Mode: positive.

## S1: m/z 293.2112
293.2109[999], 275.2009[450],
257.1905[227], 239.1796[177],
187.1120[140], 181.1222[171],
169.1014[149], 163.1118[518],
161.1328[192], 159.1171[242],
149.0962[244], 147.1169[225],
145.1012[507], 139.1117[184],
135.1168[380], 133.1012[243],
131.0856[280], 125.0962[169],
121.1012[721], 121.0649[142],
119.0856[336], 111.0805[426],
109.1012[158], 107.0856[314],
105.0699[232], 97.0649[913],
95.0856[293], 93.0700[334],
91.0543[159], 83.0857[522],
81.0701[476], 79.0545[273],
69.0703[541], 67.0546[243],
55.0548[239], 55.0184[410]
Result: Ion formula C18H29O3+; adduct and structure open. Elutes at 300 s.
Peak formulas, by exact mass: 55.0184 C3H3O+; 55.0548 C4H7+; 67.0546 C5H7+; 69.0703 C5H9+; 79.0545 C6H7+; 81.0701 C6H9+; 83.0857 C6H11+; 91.0543 C7H7+; 93.0700 C7H9+; 95.0856 C7H11+; 97.0649 C6H9O+; 105.0699 C8H9+; 107.0856 C8H11+; 109.1012 C8H13+; 111.0805 C7H11O+; 119.0856 C9H11+; 121.0649 C8H9O+; 125.0962 C8H13O+; 131.0856 C10H11+; 139.1117 C9H15O+; 147.1169 C11H15+; 149.0962 C10H13O+; 161.1328 C12H17+; 163.1118 C11H15O+; 181.1222 C11H17O2+; 239.1796 C18H23+; 257.1905 C18H25O+; 275.2009 C18H27O2+; 293.2109 precursor

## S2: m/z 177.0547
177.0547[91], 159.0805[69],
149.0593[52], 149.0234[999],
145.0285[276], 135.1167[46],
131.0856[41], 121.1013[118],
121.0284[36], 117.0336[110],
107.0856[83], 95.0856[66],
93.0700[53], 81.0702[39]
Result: Ion formula C10H9O3+; adduct and structure open. Elutes at 301 s.
Chance of each structure for C10H10O4 [M+H-H2O]+: 0.19 Monoethyl phthalate, CCOC(=O)c1ccccc1C(=O)O; 0.81 none of these
Peak formulas, by exact mass: 93.0700 C7H9+; 117.0336 C8H5O+; 145.0285 C9H5O2+; 149.0234 C8H5O3+; 149.0593 C9H9O2+; 177.0547 precursor

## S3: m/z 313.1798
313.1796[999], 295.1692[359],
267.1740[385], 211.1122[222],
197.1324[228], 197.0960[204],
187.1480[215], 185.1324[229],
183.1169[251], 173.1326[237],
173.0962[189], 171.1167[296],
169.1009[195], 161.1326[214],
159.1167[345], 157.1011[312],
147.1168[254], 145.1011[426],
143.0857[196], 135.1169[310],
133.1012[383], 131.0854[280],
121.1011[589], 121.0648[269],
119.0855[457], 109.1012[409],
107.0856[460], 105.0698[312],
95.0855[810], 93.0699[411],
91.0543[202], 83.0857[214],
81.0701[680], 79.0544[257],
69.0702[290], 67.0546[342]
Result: Ion formula C20H25O3+; adduct and structure open. Elutes at 286 s.
Peak formulas, by exact mass: 67.0546 C5H7+; 69.0702 C5H9+; 79.0544 C6H7+; 81.0701 C6H9+; 83.0857 C6H11+; 91.0543 C7H7+; 93.0699 C7H9+; 95.0855 C7H11+; 105.0698 C8H9+; 107.0856 C8H11+; 109.1012 C8H13+; 119.0855 C9H11+; 121.0648 C8H9O+; 131.0854 C10H11+; 143.0857 C11H11+; 147.1168 C11H15+; 157.1011 C12H13+; 161.1326 C12H17+; 169.1009 C13H13+; 171.1167 C13H15+; 173.0962 C12H13O+; 173.1326 C13H17+; 183.1169 C14H15+; 185.1324 C14H17+; 187.1480 C14H19+; 197.0960 C14H13O+; 197.1324 C15H17+; 211.1122 C15H15O+; 267.1740 C19H23O+; 295.1692 C20H23O2+; 313.1796 precursor

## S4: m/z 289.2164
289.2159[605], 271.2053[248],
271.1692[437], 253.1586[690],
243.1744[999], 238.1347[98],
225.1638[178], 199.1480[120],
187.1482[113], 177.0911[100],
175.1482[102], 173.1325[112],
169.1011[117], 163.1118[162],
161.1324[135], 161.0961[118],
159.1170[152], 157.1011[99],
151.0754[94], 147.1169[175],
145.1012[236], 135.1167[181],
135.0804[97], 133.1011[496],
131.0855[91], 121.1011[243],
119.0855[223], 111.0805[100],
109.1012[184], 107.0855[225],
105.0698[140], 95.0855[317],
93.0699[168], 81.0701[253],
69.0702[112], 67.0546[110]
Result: Ion formula C19H29O2+; adduct and structure open. Elutes at 278 s.
Peak formulas, by exact mass: 67.0546 C5H7+; 69.0702 C5H9+; 81.0701 C6H9+; 93.0699 C7H9+; 95.0855 C7H11+; 105.0698 C8H9+; 107.0855 C8H11+; 109.1012 C8H13+; 111.0805 C7H11O+; 119.0855 C9H11+; 131.0855 C10H11+; 135.0804 C9H11O+; 147.1169 C11H15+; 151.0754 C9H11O2+; 157.1011 C12H13+; 161.0961 C11H13O+; 161.1324 C12H17+; 163.1118 C11H15O+; 173.1325 C13H17+; 175.1482 C13H19+; 177.0911 C11H13O2+; 187.1482 C14H19+; 199.1480 C15H19+; 225.1638 C17H21+; 243.1744 C17H23O+; 271.2053 C19H27O+; 289.2159 precursor

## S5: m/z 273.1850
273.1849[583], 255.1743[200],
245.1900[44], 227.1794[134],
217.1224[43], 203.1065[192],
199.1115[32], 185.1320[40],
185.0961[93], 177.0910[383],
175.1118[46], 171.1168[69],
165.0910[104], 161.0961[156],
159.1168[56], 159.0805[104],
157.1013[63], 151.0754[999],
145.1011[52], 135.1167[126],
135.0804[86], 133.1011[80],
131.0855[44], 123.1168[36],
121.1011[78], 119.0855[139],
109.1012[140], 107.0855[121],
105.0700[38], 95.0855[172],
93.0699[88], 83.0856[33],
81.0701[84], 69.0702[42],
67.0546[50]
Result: Ion formula C18H25O2+; adduct and structure open. Elutes at 280 s.
Peak formulas, by exact mass: 67.0546 C5H7+; 69.0702 C5H9+; 81.0701 C6H9+; 93.0699 C7H9+; 95.0855 C7H11+; 107.0855 C8H11+; 109.1012 C8H13+; 119.0855 C9H11+; 131.0855 C10H11+; 135.0804 C9H11O+; 151.0754 C9H11O2+; 157.1013 C12H13+; 159.0805 C11H11O+; 161.0961 C11H13O+; 165.0910 C10H13O2+; 171.1168 C13H15+; 175.1118 C12H15O+; 177.0910 C11H13O2+; 185.0961 C13H13O+; 185.1320 C14H17+; 203.1065 C13H15O2+; 217.1224 C14H17O2+; 227.1794 C17H23+; 245.1900 C17H25O+; 255.1743 C18H23O+; 273.1849 precursor

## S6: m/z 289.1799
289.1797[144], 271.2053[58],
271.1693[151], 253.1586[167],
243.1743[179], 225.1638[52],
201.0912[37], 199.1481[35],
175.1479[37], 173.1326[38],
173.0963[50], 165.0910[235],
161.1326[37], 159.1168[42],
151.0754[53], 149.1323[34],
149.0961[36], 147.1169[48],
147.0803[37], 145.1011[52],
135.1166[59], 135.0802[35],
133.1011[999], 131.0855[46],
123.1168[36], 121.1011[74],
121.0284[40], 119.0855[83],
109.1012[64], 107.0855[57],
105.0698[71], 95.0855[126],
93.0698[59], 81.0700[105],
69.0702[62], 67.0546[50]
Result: Ion formula C18H25O3+; adduct and structure open. Elutes at 275 s.
Chance of each structure for C18H24O3 [M+H]+: 0.08 Cc1cc(C)c(CC(=O)C2CCCCC2C(=O)O)c(C)c1; 0.04 CC12CCCC1=C1OC(=O)C3CC(=O)CCC3(C)C1CC2; 0.88 none of these
Peak formulas, by exact mass: 67.0546 C5H7+; 69.0702 C5H9+; 81.0700 C6H9+; 93.0698 C7H9+; 95.0855 C7H11+; 105.0698 C8H9+; 107.0855 C8H11+; 109.1012 C8H13+; 119.0855 C9H11+; 131.0855 C10H11+; 147.1169 C11H15+; 151.0754 C9H11O2+; 165.0910 C10H13O2+; 173.0963 C12H13O+; 225.1638 C17H21+; 243.1743 C17H23O+; 253.1586 C18H21O+; 271.1693 C18H23O2+; 289.1797 precursor

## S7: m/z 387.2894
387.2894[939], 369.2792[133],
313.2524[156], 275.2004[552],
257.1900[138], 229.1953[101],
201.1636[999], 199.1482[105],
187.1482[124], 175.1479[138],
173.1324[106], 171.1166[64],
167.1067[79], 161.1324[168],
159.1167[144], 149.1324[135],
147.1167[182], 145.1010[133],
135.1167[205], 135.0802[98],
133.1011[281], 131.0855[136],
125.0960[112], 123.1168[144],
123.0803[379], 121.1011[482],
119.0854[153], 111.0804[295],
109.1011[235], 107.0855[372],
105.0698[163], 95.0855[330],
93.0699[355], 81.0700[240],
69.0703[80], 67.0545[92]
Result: Ion formula C25H39O3+; adduct and structure open. Elutes at 294 s.
Peak formulas, by exact mass: 67.0545 C5H7+; 69.0703 C5H9+; 81.0700 C6H9+; 93.0699 C7H9+; 95.0855 C7H11+; 105.0698 C8H9+; 107.0855 C8H11+; 109.1011 C8H13+; 111.0804 C7H11O+; 119.0854 C9H11+; 123.0803 C8H11O+; 123.1168 C9H15+; 125.0960 C8H13O+; 131.0855 C10H11+; 135.0802 C9H11O+; 147.1167 C11H15+; 149.1324 C11H17+; 161.1324 C12H17+; 167.1067 C10H15O2+; 171.1166 C13H15+; 173.1324 C13H17+; 175.1479 C13H19+; 187.1482 C14H19+; 199.1482 C15H19+; 201.1636 C15H21+; 229.1953 C17H25+; 257.1900 C18H25O+; 275.2004 C18H27O2+; 313.2524 C22H33O+; 369.2792 C25H37O2+; 387.2894 precursor

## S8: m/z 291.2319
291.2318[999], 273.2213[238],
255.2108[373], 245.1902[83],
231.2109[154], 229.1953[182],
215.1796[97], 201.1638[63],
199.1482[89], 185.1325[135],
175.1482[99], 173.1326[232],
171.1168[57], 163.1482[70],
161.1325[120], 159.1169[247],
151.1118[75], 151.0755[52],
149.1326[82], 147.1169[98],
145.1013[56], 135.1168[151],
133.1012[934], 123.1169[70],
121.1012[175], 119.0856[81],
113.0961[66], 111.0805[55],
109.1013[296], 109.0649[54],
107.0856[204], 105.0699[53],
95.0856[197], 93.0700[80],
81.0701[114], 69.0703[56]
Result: C19H31O2+; most likely C19H30O2 as [M+H]+. No structure assigned. Elutes at 300 s.
Peak formulas, by exact mass: 69.0703 C5H9+; 81.0701 C6H9+; 93.0700 C7H9+; 95.0856 C7H11+; 105.0699 C8H9+; 107.0856 C8H11+; 109.0649 C7H9O+; 109.1013 C8H13+; 111.0805 C7H11O+; 113.0961 C7H13O+; 119.0856 C9H11+; 123.1169 C9H15+; 147.1169 C11H15+; 149.1326 C11H17+; 151.0755 C9H11O2+; 151.1118 C10H15O+; 161.1325 C12H17+; 163.1482 C12H19+; 173.1326 C13H17+; 175.1482 C13H19+; 201.1638 C15H21+; 215.1796 C16H23+; 229.1953 C17H25+; 231.2109 C17H27+; 245.1902 C17H25O+; 255.2108 C19H27+; 273.2213 C19H29O+; 291.2318 precursor

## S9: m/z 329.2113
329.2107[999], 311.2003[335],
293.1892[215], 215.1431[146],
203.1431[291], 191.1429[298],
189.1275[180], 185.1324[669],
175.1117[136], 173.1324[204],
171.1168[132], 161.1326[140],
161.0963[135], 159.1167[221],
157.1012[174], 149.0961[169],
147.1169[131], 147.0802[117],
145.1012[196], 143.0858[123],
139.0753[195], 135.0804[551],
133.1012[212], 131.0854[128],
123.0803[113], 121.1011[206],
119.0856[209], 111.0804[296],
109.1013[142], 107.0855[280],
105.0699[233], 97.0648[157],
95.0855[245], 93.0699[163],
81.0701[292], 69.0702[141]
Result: Ion formula C21H29O3+; adduct and structure open. Elutes at 299 s.
Chance of each structure for C21H30O4 [M+H-H2O]+: 0.17 Corticosterone, CC12CCC(=O)C=C1CCC1C2C(O)CC2(C)C(C(=O)CO)CCC12; 0.83 none of these
Peak formulas, by exact mass: 69.0702 C5H9+; 81.0701 C6H9+; 93.0699 C7H9+; 95.0855 C7H11+; 97.0648 C6H9O+; 105.0699 C8H9+; 107.0855 C8H11+; 109.1013 C8H13+; 111.0804 C7H11O+; 119.0856 C9H11+; 123.0803 C8H11O+; 131.0854 C10H11+; 135.0804 C9H11O+; 139.0753 C8H11O2+; 143.0858 C11H11+; 147.0802 C10H11O+; 147.1169 C11H15+; 149.0961 C10H13O+; 157.1012 C12H13+; 161.0963 C11H13O+; 161.1326 C12H17+; 171.1168 C13H15+; 173.1324 C13H17+; 175.1117 C12H15O+; 185.1324 C14H17+; 189.1275 C13H17O+; 191.1429 C13H19O+; 203.1431 C14H19O+; 215.1431 C15H19O+; 293.1892 C21H25O+; 311.2003 C21H27O2+; 329.2107 precursor

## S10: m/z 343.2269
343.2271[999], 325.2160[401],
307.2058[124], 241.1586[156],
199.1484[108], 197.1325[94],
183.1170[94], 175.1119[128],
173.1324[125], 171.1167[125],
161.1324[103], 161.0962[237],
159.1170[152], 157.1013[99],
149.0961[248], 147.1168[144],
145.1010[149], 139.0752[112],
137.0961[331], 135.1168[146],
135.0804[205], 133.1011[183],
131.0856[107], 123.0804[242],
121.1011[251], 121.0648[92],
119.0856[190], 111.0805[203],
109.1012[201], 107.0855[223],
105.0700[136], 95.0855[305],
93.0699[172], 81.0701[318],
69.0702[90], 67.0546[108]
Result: Ion formula C22H31O3+; adduct and structure open. Elutes at 286 s.
Peak formulas, by exact mass: 67.0546 C5H7+; 69.0702 C5H9+; 81.0701 C6H9+; 93.0699 C7H9+; 95.0855 C7H11+; 105.0700 C8H9+; 107.0855 C8H11+; 109.1012 C8H13+; 111.0805 C7H11O+; 119.0856 C9H11+; 121.0648 C8H9O+; 123.0804 C8H11O+; 131.0856 C10H11+; 135.0804 C9H11O+; 137.0961 C9H13O+; 139.0752 C8H11O2+; 147.1168 C11H15+; 149.0961 C10H13O+; 157.1013 C12H13+; 161.0962 C11H13O+; 161.1324 C12H17+; 171.1167 C13H15+; 173.1324 C13H17+; 175.1119 C12H15O+; 183.1170 C14H15+; 197.1325 C15H17+; 199.1484 C15H19+; 241.1586 C17H21O+; 307.2058 C22H27O+; 325.2160 C22H29O2+; 343.2271 precursor

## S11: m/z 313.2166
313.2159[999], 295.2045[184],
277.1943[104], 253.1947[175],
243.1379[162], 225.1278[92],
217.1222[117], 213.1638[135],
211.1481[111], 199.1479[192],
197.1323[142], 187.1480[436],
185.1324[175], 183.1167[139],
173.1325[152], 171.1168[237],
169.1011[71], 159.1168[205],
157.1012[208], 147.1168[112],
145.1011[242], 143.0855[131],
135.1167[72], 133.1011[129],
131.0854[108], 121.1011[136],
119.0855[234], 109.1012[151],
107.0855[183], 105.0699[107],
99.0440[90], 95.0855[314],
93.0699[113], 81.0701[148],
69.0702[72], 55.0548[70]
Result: Ion formula C21H29O2+; adduct and structure open. Elutes at 289 s.
Peak formulas, by exact mass: 55.0548 C4H7+; 69.0702 C5H9+; 81.0701 C6H9+; 93.0699 C7H9+; 95.0855 C7H11+; 99.0440 C5H7O2+; 105.0699 C8H9+; 107.0855 C8H11+; 109.1012 C8H13+; 119.0855 C9H11+; 131.0854 C10H11+; 143.0855 C11H11+; 147.1168 C11H15+; 157.1012 C12H13+; 169.1011 C13H13+; 171.1168 C13H15+; 173.1325 C13H17+; 183.1167 C14H15+; 185.1324 C14H17+; 187.1480 C14H19+; 197.1323 C15H17+; 199.1479 C15H19+; 211.1481 C16H19+; 213.1638 C16H21+; 217.1222 C14H17O2+; 225.1278 C16H17O+; 243.1379 C16H19O2+; 253.1947 C19H25+; 277.1943 C21H25+; 313.2159 precursor

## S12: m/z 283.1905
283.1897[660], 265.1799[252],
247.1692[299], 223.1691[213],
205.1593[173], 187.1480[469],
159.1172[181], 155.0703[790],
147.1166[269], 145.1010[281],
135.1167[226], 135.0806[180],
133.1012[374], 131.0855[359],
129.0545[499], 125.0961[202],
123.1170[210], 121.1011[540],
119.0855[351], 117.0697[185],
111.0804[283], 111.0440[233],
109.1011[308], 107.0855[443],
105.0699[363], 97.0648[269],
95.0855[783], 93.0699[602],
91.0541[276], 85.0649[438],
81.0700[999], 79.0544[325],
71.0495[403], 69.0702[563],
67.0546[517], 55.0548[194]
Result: Ion formula C16H27O4+; adduct and structure open. Elutes at 274 s.
Peak formulas, by exact mass: 55.0548 C4H7+; 67.0546 C5H7+; 69.0702 C5H9+; 71.0495 C4H7O+; 79.0544 C6H7+; 81.0700 C6H9+; 85.0649 C5H9O+; 91.0541 C7H7+; 93.0699 C7H9+; 95.0855 C7H11+; 97.0648 C6H9O+; 105.0699 C8H9+; 107.0855 C8H11+; 109.1011 C8H13+; 111.0440 C6H7O2+; 111.0804 C7H11O+; 117.0697 C9H9+; 119.0855 C9H11+; 123.1170 C9H15+; 125.0961 C8H13O+; 129.0545 C6H9O3+; 131.0855 C10H11+; 135.0806 C9H11O+; 147.1166 C11H15+; 155.0703 C8H11O3+; 187.1480 C14H19+; 205.1593 C14H21O+; 223.1691 C14H23O2+; 247.1692 C16H23O2+; 265.1799 C16H25O3+; 283.1897 precursor

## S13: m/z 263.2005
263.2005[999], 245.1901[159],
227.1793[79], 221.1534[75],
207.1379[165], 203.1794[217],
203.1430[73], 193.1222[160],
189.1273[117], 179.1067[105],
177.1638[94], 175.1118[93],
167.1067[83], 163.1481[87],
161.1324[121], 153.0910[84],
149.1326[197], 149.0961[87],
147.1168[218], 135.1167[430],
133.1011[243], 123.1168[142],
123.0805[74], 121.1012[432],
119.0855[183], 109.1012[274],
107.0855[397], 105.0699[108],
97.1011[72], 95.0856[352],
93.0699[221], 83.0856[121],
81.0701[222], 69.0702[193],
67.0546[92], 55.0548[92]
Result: Level 3: related to the [M+H]+ ion of b-Caryophyllene oxide, C=C1CCC2OC2(C)CCC2C1CC2(C)C, with +C2H2O (+42.0106 Da). (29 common, 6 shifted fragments) Likely C17H26O2, observed as [M+H]+. Reads as an acetyl group added. Treat the relationship as a lead only. Elutes at 298 s.
Peak formulas, by exact mass: 55.0548 C4H7+; 67.0546 C5H7+; 69.0702 C5H9+; 81.0701 C6H9+; 83.0856 C6H11+; 93.0699 C7H9+; 95.0856 C7H11+; 97.1011 C7H13+; 105.0699 C8H9+; 107.0855 C8H11+; 109.1012 C8H13+; 119.0855 C9H11+; 123.0805 C8H11O+; 123.1168 C9H15+; 147.1168 C11H15+; 149.0961 C10H13O+; 149.1326 C11H17+; 153.0910 C9H13O2+; 161.1324 C12H17+; 163.1481 C12H19+; 167.1067 C10H15O2+; 175.1118 C12H15O+; 177.1638 C13H21+; 179.1067 C11H15O2+; 189.1273 C13H17O+; 193.1222 C12H17O2+; 203.1430 C14H19O+; 203.1794 C15H23+; 207.1379 C13H19O2+; 245.1901 C17H25O+; 263.2005 precursor

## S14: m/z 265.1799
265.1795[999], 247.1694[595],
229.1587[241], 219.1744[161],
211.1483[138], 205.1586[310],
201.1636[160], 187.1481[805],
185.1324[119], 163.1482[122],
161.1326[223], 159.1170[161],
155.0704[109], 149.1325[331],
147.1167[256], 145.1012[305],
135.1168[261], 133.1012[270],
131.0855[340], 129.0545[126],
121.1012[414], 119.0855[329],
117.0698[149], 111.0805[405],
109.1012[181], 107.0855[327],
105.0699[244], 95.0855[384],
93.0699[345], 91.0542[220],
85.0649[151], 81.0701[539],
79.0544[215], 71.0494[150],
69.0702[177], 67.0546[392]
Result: Ion formula C16H25O3+; adduct and structure open. Possibly an in-source product of S12. Elutes at 274 s.
Peak formulas, by exact mass: 67.0546 C5H7+; 69.0702 C5H9+; 71.0494 C4H7O+; 79.0544 C6H7+; 81.0701 C6H9+; 85.0649 C5H9O+; 91.0542 C7H7+; 93.0699 C7H9+; 95.0855 C7H11+; 105.0699 C8H9+; 107.0855 C8H11+; 109.1012 C8H13+; 111.0805 C7H11O+; 117.0698 C9H9+; 119.0855 C9H11+; 129.0545 C6H9O3+; 131.0855 C10H11+; 147.1167 C11H15+; 149.1325 C11H17+; 155.0704 C8H11O3+; 161.1326 C12H17+; 163.1482 C12H19+; 185.1324 C14H17+; 187.1481 C14H19+; 201.1636 C15H21+; 205.1586 C14H21O+; 211.1483 C16H19+; 219.1744 C15H23O+; 229.1587 C16H21O+; 247.1694 C16H23O2+; 265.1795 precursor

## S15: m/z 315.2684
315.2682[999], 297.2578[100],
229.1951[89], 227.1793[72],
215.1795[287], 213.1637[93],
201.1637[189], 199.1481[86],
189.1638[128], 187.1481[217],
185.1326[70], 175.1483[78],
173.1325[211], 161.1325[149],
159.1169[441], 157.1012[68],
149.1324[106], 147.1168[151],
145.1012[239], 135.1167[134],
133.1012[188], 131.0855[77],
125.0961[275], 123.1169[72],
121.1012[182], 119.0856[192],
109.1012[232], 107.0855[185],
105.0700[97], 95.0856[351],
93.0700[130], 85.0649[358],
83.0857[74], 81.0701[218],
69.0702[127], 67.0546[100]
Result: Ion formula C22H35O+; adduct and structure open. Likely class: Steroids and steroid derivatives. Elutes at 285 s.
Peak formulas, by exact mass: 67.0546 C5H7+; 69.0702 C5H9+; 81.0701 C6H9+; 83.0857 C6H11+; 85.0649 C5H9O+; 93.0700 C7H9+; 95.0856 C7H11+; 105.0700 C8H9+; 107.0855 C8H11+; 109.1012 C8H13+; 119.0856 C9H11+; 123.1169 C9H15+; 125.0961 C8H13O+; 131.0855 C10H11+; 147.1168 C11H15+; 149.1324 C11H17+; 157.1012 C12H13+; 161.1325 C12H17+; 173.1325 C13H17+; 175.1483 C13H19+; 185.1326 C14H17+; 187.1481 C14H19+; 189.1638 C14H21+; 199.1481 C15H19+; 201.1637 C15H21+; 213.1637 C16H21+; 215.1795 C16H23+; 227.1793 C17H23+; 229.1951 C17H25+; 297.2578 C22H33+; 315.2682 precursor

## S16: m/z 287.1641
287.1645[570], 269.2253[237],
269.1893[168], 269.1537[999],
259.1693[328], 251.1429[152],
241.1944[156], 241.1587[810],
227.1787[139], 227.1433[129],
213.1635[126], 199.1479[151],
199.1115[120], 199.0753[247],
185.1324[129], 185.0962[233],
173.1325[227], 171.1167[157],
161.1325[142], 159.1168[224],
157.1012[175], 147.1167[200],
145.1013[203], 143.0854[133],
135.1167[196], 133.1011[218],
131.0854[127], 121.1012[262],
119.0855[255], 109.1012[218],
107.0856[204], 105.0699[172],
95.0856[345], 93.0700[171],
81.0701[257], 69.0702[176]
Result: Ion formula C18H23O3+; adduct and structure open. Elutes at 299 s.
Peak formulas, by exact mass: 69.0702 C5H9+; 81.0701 C6H9+; 93.0700 C7H9+; 95.0856 C7H11+; 105.0699 C8H9+; 107.0856 C8H11+; 109.1012 C8H13+; 119.0855 C9H11+; 131.0854 C10H11+; 143.0854 C11H11+; 147.1167 C11H15+; 157.1012 C12H13+; 161.1325 C12H17+; 171.1167 C13H15+; 173.1325 C13H17+; 185.0962 C13H13O+; 185.1324 C14H17+; 199.0753 C13H11O2+; 199.1115 C14H15O+; 199.1479 C15H19+; 213.1635 C16H21+; 227.1433 C16H19O+; 241.1587 C17H21O+; 251.1429 C18H19O+; 259.1693 C17H23O2+; 269.1537 C18H21O2+; 287.1645 precursor

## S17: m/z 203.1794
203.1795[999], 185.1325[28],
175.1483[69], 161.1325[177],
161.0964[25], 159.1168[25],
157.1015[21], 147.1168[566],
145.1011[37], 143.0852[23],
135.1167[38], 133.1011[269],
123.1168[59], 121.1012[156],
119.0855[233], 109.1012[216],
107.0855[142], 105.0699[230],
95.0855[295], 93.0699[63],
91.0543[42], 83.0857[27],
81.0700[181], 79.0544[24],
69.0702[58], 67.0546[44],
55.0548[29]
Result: Ion formula C15H23+; adduct and structure open. Elutes at 287 s.
Peak formulas, by exact mass: 55.0548 C4H7+; 67.0546 C5H7+; 69.0702 C5H9+; 79.0544 C6H7+; 81.0700 C6H9+; 83.0857 C6H11+; 91.0543 C7H7+; 93.0699 C7H9+; 95.0855 C7H11+; 105.0699 C8H9+; 107.0855 C8H11+; 109.1012 C8H13+; 119.0855 C9H11+; 123.1168 C9H15+; 147.1168 C11H15+; 161.1325 C12H17+; 175.1483 C13H19+; 203.1795 precursor

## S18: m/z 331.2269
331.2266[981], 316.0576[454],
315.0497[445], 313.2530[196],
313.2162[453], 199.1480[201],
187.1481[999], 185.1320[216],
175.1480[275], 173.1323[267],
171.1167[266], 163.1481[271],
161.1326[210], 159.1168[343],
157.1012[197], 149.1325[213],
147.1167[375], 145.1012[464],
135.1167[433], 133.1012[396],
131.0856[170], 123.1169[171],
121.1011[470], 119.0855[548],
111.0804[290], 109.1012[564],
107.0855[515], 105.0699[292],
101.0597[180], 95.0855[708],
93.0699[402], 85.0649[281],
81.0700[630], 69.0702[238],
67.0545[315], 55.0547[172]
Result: Precursor ion composition C21H31O3+; no structure assigned. Elutes at 290 s.
Peak formulas, by exact mass: 55.0547 C4H7+; 67.0545 C5H7+; 69.0702 C5H9+; 81.0700 C6H9+; 85.0649 C5H9O+; 93.0699 C7H9+; 95.0855 C7H11+; 101.0597 C5H9O2+; 105.0699 C8H9+; 107.0855 C8H11+; 109.1012 C8H13+; 111.0804 C7H11O+; 119.0855 C9H11+; 123.1169 C9H15+; 131.0856 C10H11+; 147.1167 C11H15+; 149.1325 C11H17+; 157.1012 C12H13+; 161.1326 C12H17+; 163.1481 C12H19+; 171.1167 C13H15+; 173.1323 C13H17+; 175.1480 C13H19+; 185.1320 C14H17+; 187.1481 C14H19+; 199.1480 C15H19+; 313.2162 C21H29O2+; 331.2266 precursor

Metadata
Source given for the study: environmental samples
MS platform: Q Exactive
Study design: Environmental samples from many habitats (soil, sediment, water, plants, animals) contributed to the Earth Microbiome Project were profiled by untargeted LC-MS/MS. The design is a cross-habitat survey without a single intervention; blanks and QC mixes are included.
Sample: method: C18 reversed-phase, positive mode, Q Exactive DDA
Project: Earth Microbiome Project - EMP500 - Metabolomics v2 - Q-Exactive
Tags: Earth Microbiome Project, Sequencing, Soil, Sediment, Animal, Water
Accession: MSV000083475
